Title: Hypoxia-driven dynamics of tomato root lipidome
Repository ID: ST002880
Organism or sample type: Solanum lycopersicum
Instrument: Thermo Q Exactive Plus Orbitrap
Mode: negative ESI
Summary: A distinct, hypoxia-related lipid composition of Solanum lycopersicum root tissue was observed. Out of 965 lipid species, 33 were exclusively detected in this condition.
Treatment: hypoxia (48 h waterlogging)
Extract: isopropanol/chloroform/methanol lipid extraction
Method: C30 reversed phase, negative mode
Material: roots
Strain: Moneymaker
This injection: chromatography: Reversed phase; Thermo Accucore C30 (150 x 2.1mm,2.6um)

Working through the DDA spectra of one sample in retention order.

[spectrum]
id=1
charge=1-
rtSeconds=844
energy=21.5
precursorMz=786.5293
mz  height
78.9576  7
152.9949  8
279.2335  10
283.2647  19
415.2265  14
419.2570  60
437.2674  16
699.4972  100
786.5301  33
Likely formula C42H78NO10P ([M-H]-, ion C42H77NO10P-). Likely class: Glycerophospholipids.

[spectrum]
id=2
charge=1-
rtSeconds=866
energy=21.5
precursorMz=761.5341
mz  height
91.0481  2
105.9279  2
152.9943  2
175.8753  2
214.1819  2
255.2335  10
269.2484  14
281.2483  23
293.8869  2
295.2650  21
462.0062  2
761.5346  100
Likely formula C41H79O10P ([M-H]-, ion C41H78O10P-). Likely class: Glycerophospholipids.

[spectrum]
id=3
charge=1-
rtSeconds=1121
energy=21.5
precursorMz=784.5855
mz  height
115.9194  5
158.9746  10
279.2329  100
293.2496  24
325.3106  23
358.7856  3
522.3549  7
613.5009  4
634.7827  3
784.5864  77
The ion is C44H83NO8P-. Likely class: Glycerophospholipids.

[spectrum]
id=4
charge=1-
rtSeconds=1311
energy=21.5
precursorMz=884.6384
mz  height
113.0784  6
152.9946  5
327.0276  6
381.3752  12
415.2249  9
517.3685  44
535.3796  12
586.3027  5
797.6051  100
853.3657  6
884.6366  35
The ion is C49H91NO10P-. Likely class: Glycerophospholipids.

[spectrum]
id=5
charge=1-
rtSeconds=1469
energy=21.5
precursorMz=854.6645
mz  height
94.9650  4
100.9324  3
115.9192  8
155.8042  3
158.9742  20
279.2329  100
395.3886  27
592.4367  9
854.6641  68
Likely formula C49H94NO8P ([M-H]-, ion C49H93NO8P-). Likely class: Glycerophospholipids.

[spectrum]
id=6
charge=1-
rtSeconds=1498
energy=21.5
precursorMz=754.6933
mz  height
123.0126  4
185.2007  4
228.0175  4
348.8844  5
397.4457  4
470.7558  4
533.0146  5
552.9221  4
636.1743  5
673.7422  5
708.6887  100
The ion is C46H92NO6-. Likely class: Sphingolipids.

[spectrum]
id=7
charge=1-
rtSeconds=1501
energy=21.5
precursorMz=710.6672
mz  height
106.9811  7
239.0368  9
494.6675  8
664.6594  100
The ion is C44H88NO5-. Likely class: Sphingolipids.
